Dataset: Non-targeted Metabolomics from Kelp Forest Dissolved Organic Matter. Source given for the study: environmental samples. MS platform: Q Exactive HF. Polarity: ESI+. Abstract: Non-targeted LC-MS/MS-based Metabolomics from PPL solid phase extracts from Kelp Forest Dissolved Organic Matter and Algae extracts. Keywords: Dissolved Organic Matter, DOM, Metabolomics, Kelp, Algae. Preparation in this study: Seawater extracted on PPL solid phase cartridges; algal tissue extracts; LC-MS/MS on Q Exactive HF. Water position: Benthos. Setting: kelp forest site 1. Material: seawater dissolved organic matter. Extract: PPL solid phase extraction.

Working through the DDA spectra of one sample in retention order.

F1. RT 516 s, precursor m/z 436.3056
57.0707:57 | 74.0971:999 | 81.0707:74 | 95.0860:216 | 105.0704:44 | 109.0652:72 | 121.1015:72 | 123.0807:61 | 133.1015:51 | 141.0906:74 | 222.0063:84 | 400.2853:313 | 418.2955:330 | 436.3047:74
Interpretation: The ion is C25H42NO5+.
Fragment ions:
- 57.0707 C4H9+
- 74.0971 C4H12N+
- 81.0707 C6H9+
- 95.0860 C7H11+
- 105.0704 C8H9+
- 109.0652 C7H9O+
- 121.1015 C9H13+
- 123.0807 C8H11O+
- 133.1015 C10H13+
- 141.0906 C8H13O2+
- 400.2853 C25H38NO3+ (loss of 2 H2O)
- 418.2955 C25H40NO4+ (loss of H2O)
- 436.3047 C25H42NO5+ precursor

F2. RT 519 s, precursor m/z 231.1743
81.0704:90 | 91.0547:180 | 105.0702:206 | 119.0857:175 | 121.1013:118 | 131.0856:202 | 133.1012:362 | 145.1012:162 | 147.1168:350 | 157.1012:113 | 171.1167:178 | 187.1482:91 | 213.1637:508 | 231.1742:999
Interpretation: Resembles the [M+H-2H2O]+ spectrum of 5-hydroxyculmorin (CC1(C)C(O)CCC2(C)C3C(O)CC2(C)C(O)C31, m/z 219.1743); the precursor differs by +C. That gives C16H23O+. The formula is firmer than the structure.
Fragment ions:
- 81.0704 C6H9+
- 91.0547 C7H7+
- 105.0702 C8H9+
- 119.0857 C9H11+
- 121.1013 C9H13+
- 131.0856 C10H11+
- 133.1012 C10H13+ (loss of C6H10O)
- 145.1012 C11H13+ (loss of C5H10O)
- 147.1168 C11H15+ (loss of C5H8O)
- 157.1012 C12H13+ (loss of C4H10O)
- 171.1167 C13H15+ (loss of C3H8O)
- 187.1482 C14H19+ (loss of C2H4O)
- 213.1637 C16H21+ (loss of H2O)
- 231.1742 C16H23O+ precursor

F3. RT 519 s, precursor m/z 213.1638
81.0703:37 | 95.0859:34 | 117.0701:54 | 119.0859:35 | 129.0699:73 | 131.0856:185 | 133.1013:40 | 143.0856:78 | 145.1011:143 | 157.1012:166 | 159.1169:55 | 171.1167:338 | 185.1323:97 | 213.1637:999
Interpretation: The ion is C16H21+.
Fragment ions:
- 81.0703 C6H9+
- 95.0859 C7H11+
- 117.0701 C9H9+ (loss of C7H12)
- 119.0859 C9H11+ (loss of C7H10)
- 129.0699 C10H9+ (loss of C6H12)
- 131.0856 C10H11+ (loss of C6H10)
- 133.1013 C10H13+ (loss of C6H8)
- 143.0856 C11H11+ (loss of C5H10)
- 145.1011 C11H13+ (loss of C5H8)
- 157.1012 C12H13+ (loss of C4H8)
- 159.1169 C12H15+ (loss of C4H6)
- 171.1167 C13H15+ (loss of C3H6)
- 185.1323 C14H17+ (loss of C2H4)
- 213.1637 C16H21+ precursor

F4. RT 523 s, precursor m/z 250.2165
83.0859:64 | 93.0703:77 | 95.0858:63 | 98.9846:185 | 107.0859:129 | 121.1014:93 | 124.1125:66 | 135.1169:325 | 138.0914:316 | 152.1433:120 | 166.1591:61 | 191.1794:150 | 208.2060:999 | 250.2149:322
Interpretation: The ion is C16H28NO+.
Fragment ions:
- 83.0859 C6H11+
- 93.0703 C7H9+
- 95.0858 C7H11+
- 107.0859 C8H11+
- 121.1014 C9H13+
- 124.1125 C8H14N+
- 135.1169 C10H15+
- 138.0914 C8H12NO+
- 152.1433 C10H18N+ (loss of C6H10O)
- 166.1591 C11H20N+ (loss of C5H8O)
- 191.1794 C14H23+ (loss of C2H5NO)
- 208.2060 C14H26N+ (loss of C2H2O)
- 250.2149 C16H28NO+ precursor

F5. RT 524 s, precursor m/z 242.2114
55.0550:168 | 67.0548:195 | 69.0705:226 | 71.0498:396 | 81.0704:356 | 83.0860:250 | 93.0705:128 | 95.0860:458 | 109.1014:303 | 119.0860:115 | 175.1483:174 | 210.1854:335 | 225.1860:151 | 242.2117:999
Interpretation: The ion is C14H28NO2+.
Fragment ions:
- 55.0550 C4H7+
- 67.0548 C5H7+
- 69.0705 C5H9+
- 71.0498 C4H7O+
- 81.0704 C6H9+
- 83.0860 C6H11+
- 93.0705 C7H9+
- 95.0860 C7H11+
- 109.1014 C8H13+
- 119.0860 C9H11+
- 175.1483 C13H19+ (loss of CH9NO2)
- 210.1854 C13H24NO+ (loss of CH4O)
- 225.1860 C14H25O2+ (loss of NH3)
- 242.2117 C14H28NO2+ precursor

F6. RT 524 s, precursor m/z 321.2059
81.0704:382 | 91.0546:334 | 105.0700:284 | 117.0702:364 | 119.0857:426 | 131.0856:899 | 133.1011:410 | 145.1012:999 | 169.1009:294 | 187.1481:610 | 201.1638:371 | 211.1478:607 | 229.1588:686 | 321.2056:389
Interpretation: Likely formula C19H28O4 ([M+H]+, ion C19H29O4+).
Fragment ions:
- 81.0704 C6H9+
- 91.0546 C7H7+
- 105.0700 C8H9+
- 117.0702 C9H9+
- 119.0857 C9H11+
- 131.0856 C10H11+
- 133.1011 C10H13+
- 145.1012 C11H13+
- 169.1009 C13H13+
- 187.1481 C14H19+
- 201.1638 C15H21+
- 211.1478 C16H19+
- 229.1588 C16H21O+ (loss of C3H8O3)
- 321.2056 C19H29O4+ precursor

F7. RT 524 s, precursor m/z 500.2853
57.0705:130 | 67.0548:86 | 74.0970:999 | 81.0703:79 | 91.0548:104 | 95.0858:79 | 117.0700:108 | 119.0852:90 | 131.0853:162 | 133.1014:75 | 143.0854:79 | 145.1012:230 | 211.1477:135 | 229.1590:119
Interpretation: Formula only (level 4): ion C24H37F3N5O3+; adduct uncertain.
Fragment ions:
- 57.0705 C4H9+
- 67.0548 C5H7+
- 74.0970 C4H12N+
- 81.0703 C6H9+
- 95.0858 C7H11+
- 117.0700 C9H9+
- 119.0852 C9H11+
- 131.0853 C10H11+
- 133.1014 C10H13+
- 143.0854 C11H11+
- 145.1012 C11H13+
- 211.1477 C16H19+
- 229.1590 C16H21O+

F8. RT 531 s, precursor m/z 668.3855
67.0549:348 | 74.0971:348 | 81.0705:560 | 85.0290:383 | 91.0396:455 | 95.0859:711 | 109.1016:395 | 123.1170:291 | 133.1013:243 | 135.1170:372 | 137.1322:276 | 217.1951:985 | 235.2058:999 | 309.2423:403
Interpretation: The ion is C31H58NO14+.
Fragment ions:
- 67.0549 C5H7+
- 81.0705 C6H9+
- 85.0290 C4H5O2+
- 91.0396 C3H7O3+
- 95.0859 C7H11+
- 109.1016 C8H13+
- 123.1170 C9H15+
- 133.1013 C10H13+
- 135.1170 C10H15+
- 137.1322 C10H17+
- 217.1951 C16H25+
- 235.2058 C16H27O+
- 309.2423 C19H33O3+

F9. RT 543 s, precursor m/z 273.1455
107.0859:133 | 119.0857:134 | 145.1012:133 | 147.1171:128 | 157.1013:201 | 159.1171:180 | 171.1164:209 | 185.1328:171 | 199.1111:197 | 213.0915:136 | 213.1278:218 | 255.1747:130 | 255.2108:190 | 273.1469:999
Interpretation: Likely formula C15H22O3 ([M+Na]+, ion C15H22NaO3+).
Fragment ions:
- 107.0859 C8H11+
- 119.0857 C9H11+
- 145.1012 C11H13+
- 147.1171 C11H15+
- 157.1013 C12H13+
- 159.1171 C12H15+
- 171.1164 C13H15+
- 185.1328 C14H17+ (loss of CH5NaO3)
- 213.1278 C15H17O+ (loss of H5NaO2)
- 273.1469 C15H22NaO3+ precursor

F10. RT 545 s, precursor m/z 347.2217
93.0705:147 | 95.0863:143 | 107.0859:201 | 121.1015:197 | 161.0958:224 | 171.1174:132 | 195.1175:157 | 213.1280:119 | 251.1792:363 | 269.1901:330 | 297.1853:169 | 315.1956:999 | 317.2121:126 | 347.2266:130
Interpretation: Likely formula C21H30O4 ([M+H]+, ion C21H31O4+).
Fragment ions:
- 93.0705 C7H9+
- 95.0863 C7H11+
- 107.0859 C8H11+
- 121.1015 C9H13+
- 161.0958 C11H13O+
- 171.1174 C13H15+
- 213.1280 C15H17O+
- 251.1792 C19H23+ (loss of C2H8O4)
- 269.1901 C19H25O+ (loss of C2H6O3)
- 297.1853 C20H25O2+ (loss of CH6O2)
- 315.1956 C20H27O3+ (loss of CH4O)
- 317.2121 C20H29O3+ (loss of CH2O)
- 347.2266 C21H31O4+ precursor

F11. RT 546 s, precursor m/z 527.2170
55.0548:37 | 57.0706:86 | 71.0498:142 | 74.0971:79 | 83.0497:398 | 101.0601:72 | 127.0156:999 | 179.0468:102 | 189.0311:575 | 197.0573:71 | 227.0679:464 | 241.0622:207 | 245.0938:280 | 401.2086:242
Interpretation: Likely formula C22H40O10P2 ([M+H]+, ion C22H41O10P2+).
Candidates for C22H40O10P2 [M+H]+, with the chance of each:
- 13% COP(=O)(OC)OCC(CO)(CO)COP(=O)(OC)Oc1ccc(C(C)(C)C)cc1C(C)(C)C (in silico)
- 4% COP(=O)(OC)OCC(CO)(CO)COP(=O)(OC)Oc1c(C(C)(C)C)cccc1C(C)(C)C (in silico)
- 83% none of these
Fragment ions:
- 57.0706 C4H9+
- 71.0498 C4H7O+
- 83.0497 C5H7O+
- 101.0601 C5H9O2+
- 127.0156 C2H8O4P+
- 179.0468 C6H12O4P+
- 189.0311 C7H10O4P+
- 197.0573 C6H14O5P+
- 227.0679 C7H16O6P+
- 241.0622 C11H14O4P+
- 245.0938 C11H18O4P+
- 401.2086 C20H34O6P+

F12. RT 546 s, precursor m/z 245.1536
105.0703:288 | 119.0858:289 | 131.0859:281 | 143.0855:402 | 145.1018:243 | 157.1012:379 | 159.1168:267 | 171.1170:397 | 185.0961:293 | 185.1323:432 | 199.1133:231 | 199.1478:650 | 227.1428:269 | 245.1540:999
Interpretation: The ion is C16H21O2+.
Fragment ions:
- 105.0703 C8H9+
- 119.0858 C9H11+
- 131.0859 C10H11+
- 143.0855 C11H11+
- 145.1018 C11H13+
- 157.1012 C12H13+ (loss of C4H8O2)
- 159.1168 C12H15+ (loss of C4H6O2)
- 171.1170 C13H15+ (loss of C3H6O2)
- 185.0961 C13H13O+ (loss of C3H8O)
- 185.1323 C14H17+ (loss of C2H4O2)
- 199.1478 C15H19+ (loss of CH2O2)
- 227.1428 C16H19O+ (loss of H2O)
- 245.1540 C16H21O2+ precursor

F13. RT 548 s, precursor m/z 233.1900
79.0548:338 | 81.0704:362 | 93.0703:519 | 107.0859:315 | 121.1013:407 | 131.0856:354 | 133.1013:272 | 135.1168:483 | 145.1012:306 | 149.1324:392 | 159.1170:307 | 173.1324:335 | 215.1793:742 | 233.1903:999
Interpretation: The ion is C16H25O+.
Fragment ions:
- 79.0548 C6H7+
- 81.0704 C6H9+
- 93.0703 C7H9+
- 107.0859 C8H11+
- 121.1013 C9H13+
- 131.0856 C10H11+
- 133.1013 C10H13+
- 135.1168 C10H15+ (loss of C6H10O)
- 145.1012 C11H13+ (loss of C5H12O)
- 149.1324 C11H17+ (loss of C5H8O)
- 159.1170 C12H15+ (loss of C4H10O)
- 173.1324 C13H17+ (loss of C3H8O)
- 215.1793 C16H23+ (loss of H2O)
- 233.1903 C16H25O+ precursor

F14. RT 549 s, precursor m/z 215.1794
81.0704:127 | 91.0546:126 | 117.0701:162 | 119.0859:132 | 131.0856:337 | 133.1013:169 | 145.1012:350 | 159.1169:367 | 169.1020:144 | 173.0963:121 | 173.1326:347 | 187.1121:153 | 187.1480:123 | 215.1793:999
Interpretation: The ion is C16H23+.
Fragment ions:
- 81.0704 C6H9+
- 91.0546 C7H7+
- 117.0701 C9H9+ (loss of C7H14)
- 119.0859 C9H11+ (loss of C7H12)
- 131.0856 C10H11+ (loss of C6H12)
- 133.1013 C10H13+ (loss of C6H10)
- 145.1012 C11H13+ (loss of C5H10)
- 159.1169 C12H15+ (loss of C4H8)
- 173.1326 C13H17+ (loss of C3H6)
- 187.1480 C14H19+ (loss of C2H4)
- 215.1793 C16H23+ precursor

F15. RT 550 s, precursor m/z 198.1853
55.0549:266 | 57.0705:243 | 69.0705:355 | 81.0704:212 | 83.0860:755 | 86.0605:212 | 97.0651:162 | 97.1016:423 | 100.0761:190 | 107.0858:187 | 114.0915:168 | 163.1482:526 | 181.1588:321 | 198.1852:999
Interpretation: The ion is C12H24NO+.
Fragment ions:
- 55.0549 C4H7+
- 57.0705 C4H9+
- 69.0705 C5H9+
- 81.0704 C6H9+
- 83.0860 C6H11+
- 86.0605 C4H8NO+
- 97.0651 C6H9O+
- 97.1016 C7H13+
- 100.0761 C5H10NO+ (loss of C7H14)
- 107.0858 C8H11+ (loss of C4H13NO)
- 114.0915 C6H12NO+ (loss of C6H12)
- 163.1482 C12H19+ (loss of H2O + NH3)
- 181.1588 C12H21O+ (loss of NH3)
- 198.1852 C12H24NO+ precursor

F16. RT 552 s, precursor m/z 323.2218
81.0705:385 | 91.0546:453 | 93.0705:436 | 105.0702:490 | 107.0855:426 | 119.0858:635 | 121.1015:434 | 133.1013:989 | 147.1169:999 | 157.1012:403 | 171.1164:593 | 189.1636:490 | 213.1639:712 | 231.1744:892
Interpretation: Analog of 3-HYDROXY-4-(SUCCIN-2-YL)-CARYOLANE delta-LACTONE (CC12CCC3C(CC3(C)C)C3(C1)OC(=O)CC(C(=O)O)C3CC2); mass difference +2.0157, +H2. Likely C19H30O4, observed as [M+H]+. Treat the relationship as a lead only.
Fragment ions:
- 81.0705 C6H9+
- 91.0546 C7H7+
- 93.0705 C7H9+
- 105.0702 C8H9+
- 107.0855 C8H11+
- 119.0858 C9H11+
- 121.1015 C9H13+
- 133.1013 C10H13+
- 147.1169 C11H15+
- 157.1012 C12H13+
- 171.1164 C13H15+

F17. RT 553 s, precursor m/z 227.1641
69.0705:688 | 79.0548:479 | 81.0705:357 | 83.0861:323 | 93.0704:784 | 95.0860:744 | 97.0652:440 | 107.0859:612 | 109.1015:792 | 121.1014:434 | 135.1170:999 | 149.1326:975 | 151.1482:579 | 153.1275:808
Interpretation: Likely formula C13H22O3 ([M+H]+, ion C13H23O3+).
Candidates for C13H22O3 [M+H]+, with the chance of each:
- 44% Methyl dihydrojasmonate, CCCCCC1C(=O)CCC1CC(=O)OC
- 56% none of these
Fragment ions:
- 69.0705 C5H9+
- 79.0548 C6H7+
- 81.0705 C6H9+
- 83.0861 C6H11+
- 93.0704 C7H9+
- 95.0860 C7H11+
- 97.0652 C6H9O+
- 107.0859 C8H11+
- 109.1015 C8H13+
- 121.1014 C9H13+
- 135.1170 C10H15+ (loss of C3H8O3)
- 149.1326 C11H17+ (loss of C2H6O3)
- 151.1482 C11H19+ (loss of C2H4O3)
- 153.1275 C10H17O+ (loss of C3H6O2)

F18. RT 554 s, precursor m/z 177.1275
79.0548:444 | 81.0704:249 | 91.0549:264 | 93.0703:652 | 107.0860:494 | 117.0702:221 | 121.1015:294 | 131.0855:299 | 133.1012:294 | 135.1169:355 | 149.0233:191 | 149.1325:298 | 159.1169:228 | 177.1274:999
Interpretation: The ion is C12H17O+.
Fragment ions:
- 79.0548 C6H7+ (loss of C6H10O)
- 81.0704 C6H9+ (loss of C6H8O)
- 91.0549 C7H7+ (loss of C5H10O)
- 93.0703 C7H9+ (loss of C5H8O)
- 107.0860 C8H11+ (loss of C4H6O)
- 117.0702 C9H9+ (loss of C3H8O)
- 121.1015 C9H13+ (loss of C3H4O)
- 131.0855 C10H11+ (loss of C2H6O)
- 133.1012 C10H13+ (loss of C2H4O)
- 135.1169 C10H15+ (loss of C2H2O)
- 149.1325 C11H17+ (loss of CO)
- 159.1169 C12H15+ (loss of H2O)
- 177.1274 C12H17O+ precursor

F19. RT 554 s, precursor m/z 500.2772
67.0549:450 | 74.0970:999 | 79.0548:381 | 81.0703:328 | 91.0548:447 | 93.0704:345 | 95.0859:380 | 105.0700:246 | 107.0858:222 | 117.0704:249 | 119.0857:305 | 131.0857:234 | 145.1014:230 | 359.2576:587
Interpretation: [M+H]+ of LPE 20:5, C25H42NO7P (rule-based lipid annotation). Double-bond position and branching are not determined.
Fragment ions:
- 67.0549 C5H7+
- 74.0970 C4H12N+
- 79.0548 C6H7+
- 81.0703 C6H9+
- 91.0548 C7H7+
- 93.0704 C7H9+
- 95.0859 C7H11+
- 105.0700 C8H9+
- 107.0858 C8H11+
- 117.0704 C9H9+
- 119.0857 C9H11+
- 131.0857 C10H11+
- 145.1014 C11H13+

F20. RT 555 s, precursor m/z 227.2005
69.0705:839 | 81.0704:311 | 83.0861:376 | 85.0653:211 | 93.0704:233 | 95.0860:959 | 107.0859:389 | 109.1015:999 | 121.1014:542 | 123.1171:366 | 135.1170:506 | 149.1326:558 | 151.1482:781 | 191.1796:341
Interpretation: Likely formula C14H26O2 ([M+H]+, ion C14H27O2+).
Fragment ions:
- 69.0705 C5H9+
- 81.0704 C6H9+
- 83.0861 C6H11+
- 85.0653 C5H9O+
- 93.0704 C7H9+
- 95.0860 C7H11+
- 107.0859 C8H11+
- 109.1015 C8H13+
- 121.1014 C9H13+
- 123.1171 C9H15+
- 149.1326 C11H17+ (loss of C3H10O2)
- 151.1482 C11H19+ (loss of C3H8O2)
- 191.1796 C14H23+ (loss of 2 H2O)

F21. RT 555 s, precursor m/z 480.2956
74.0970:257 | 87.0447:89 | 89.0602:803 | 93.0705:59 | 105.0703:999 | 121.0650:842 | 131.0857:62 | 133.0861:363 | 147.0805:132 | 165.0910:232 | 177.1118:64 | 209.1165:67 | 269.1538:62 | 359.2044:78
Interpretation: The ion is C26H42NO7+.
Fragment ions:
- 87.0447 C4H7O2+
- 93.0705 C7H9+
- 105.0703 C8H9+
- 121.0650 C8H9O+
- 131.0857 C10H11+
- 147.0805 C10H11O+
- 165.0910 C10H13O2+

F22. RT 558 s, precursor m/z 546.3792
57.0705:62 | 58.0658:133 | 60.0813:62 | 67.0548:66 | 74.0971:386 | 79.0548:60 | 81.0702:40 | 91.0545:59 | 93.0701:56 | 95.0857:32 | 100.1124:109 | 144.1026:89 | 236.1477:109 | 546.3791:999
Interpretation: The ion is C32H52NO6+.
Fragment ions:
- 57.0705 C4H9+
- 58.0658 C3H8N+
- 60.0813 C3H10N+
- 67.0548 C5H7+
- 74.0971 C4H12N+
- 79.0548 C6H7+
- 81.0702 C6H9+
- 91.0545 C7H7+
- 93.0701 C7H9+
- 95.0857 C7H11+
- 100.1124 C6H14N+
- 144.1026 C7H14NO2+
- 546.3791 C32H52NO6+ precursor

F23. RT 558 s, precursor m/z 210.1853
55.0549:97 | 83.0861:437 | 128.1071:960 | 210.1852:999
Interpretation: The ion is C13H24NO+.
Candidates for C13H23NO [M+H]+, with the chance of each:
- 22% N,N-dicyclohexylformamide, O=CN(C1CCCCC1)C1CCCCC1
- 5% N-cyclohexylcyclohexanecarboxamide, O=C(NC1CCCCC1)C1CCCCC1
- 73% none of these
Fragment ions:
- 55.0549 C4H7+
- 83.0861 C6H11+
- 128.1071 C7H14NO+ (loss of C6H10)
- 210.1852 C13H24NO+ precursor

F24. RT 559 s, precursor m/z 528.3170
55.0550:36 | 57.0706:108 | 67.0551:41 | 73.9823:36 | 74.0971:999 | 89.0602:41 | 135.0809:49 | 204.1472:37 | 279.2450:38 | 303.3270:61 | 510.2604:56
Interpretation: Unassigned.

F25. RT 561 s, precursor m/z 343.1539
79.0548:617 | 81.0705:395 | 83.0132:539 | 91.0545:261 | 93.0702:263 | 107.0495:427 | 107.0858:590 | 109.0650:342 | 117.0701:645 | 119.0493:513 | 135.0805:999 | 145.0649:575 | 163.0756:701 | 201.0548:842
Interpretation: The ion is C20H23O5+.
Fragment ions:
- 79.0548 C6H7+
- 81.0705 C6H9+
- 83.0132 C4H3O2+
- 91.0545 C7H7+
- 93.0702 C7H9+
- 107.0495 C7H7O+
- 107.0858 C8H11+
- 109.0650 C7H9O+
- 117.0701 C9H9+
- 119.0493 C8H7O+
- 135.0805 C9H11O+
- 145.0649 C10H9O+
- 163.0756 C10H11O2+
- 201.0548 C12H9O3+

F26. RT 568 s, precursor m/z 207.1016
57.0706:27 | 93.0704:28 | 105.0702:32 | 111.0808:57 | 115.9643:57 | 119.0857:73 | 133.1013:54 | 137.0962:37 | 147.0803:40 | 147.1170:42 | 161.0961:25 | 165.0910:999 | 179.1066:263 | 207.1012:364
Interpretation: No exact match. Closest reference: 3-(2-hydroxyphenyl)propanoate, O=C(O)CCc1ccccc1O ([M+H-H2O]+ 149.0597), shifted by +58.0419 (+C3H6O). That gives C12H15O3+. The scaffold is a hypothesis.
Fragment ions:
- 93.0704 C7H9+
- 111.0808 C7H11O+ (loss of C5H4O2)
- 137.0962 C9H13O+ (loss of C3H2O2)
- 161.0961 C11H13O+ (loss of CH2O2)
- 165.0910 C10H13O2+ (loss of C2H2O)
- 179.1066 C11H15O2+ (loss of CO)
- 207.1012 C12H15O3+ precursor

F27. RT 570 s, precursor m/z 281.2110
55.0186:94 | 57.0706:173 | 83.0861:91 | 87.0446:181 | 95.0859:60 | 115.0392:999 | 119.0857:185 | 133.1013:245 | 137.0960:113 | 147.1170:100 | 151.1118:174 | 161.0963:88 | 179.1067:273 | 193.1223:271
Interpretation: The ion is C17H29O3+.
Fragment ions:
- 55.0186 C3H3O+
- 57.0706 C4H9+
- 83.0861 C6H11+
- 87.0446 C4H7O2+
- 95.0859 C7H11+
- 115.0392 C5H7O3+
- 119.0857 C9H11+
- 133.1013 C10H13+
- 137.0960 C9H13O+
- 147.1170 C11H15+
- 151.1118 C10H15O+
- 179.1067 C11H15O2+
- 193.1223 C12H17O2+ (loss of C5H12O)

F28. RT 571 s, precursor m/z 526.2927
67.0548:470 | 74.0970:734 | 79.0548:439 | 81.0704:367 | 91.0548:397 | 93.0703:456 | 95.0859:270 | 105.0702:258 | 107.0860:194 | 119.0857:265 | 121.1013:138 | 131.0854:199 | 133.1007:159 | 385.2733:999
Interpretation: Fragments are those of a lysophosphatidylethanolamine. Mass fits LPE 22:6, C27H44NO7P, as [M+H]+.
Fragment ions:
- 67.0548 C5H7+
- 74.0970 C4H12N+
- 79.0548 C6H7+
- 81.0704 C6H9+
- 91.0548 C7H7+
- 93.0703 C7H9+
- 95.0859 C7H11+
- 105.0702 C8H9+
- 107.0860 C8H11+
- 119.0857 C9H11+
- 121.1013 C9H13+
- 131.0854 C10H11+
- 133.1007 C10H13+

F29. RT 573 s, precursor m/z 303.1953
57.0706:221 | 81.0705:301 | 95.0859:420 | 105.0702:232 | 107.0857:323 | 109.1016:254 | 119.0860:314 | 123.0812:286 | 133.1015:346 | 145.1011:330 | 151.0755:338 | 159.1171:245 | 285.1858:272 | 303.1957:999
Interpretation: The ion is C19H27O3+.
Fragment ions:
- 57.0706 C4H9+
- 81.0705 C6H9+
- 95.0859 C7H11+
- 105.0702 C8H9+
- 107.0857 C8H11+
- 109.1016 C8H13+
- 119.0860 C9H11+
- 123.0812 C8H11O+
- 133.1015 C10H13+
- 145.1011 C11H13+
- 151.0755 C9H11O2+
- 159.1171 C12H15+
- 285.1858 C19H25O2+ (loss of H2O)
- 303.1957 C19H27O3+ precursor

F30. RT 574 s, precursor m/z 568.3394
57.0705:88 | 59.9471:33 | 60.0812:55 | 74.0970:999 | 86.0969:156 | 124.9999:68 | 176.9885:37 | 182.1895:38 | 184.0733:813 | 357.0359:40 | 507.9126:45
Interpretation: The ion is C30H51NO7P+. Likely class: Glycerophospholipids.
Fragment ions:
- 57.0705 C4H9+
- 60.0812 C3H10N+
- 74.0970 C4H12N+
- 86.0969 C5H12N+
- 124.9999 C2H6O4P+
- 184.0733 C5H15NO4P+
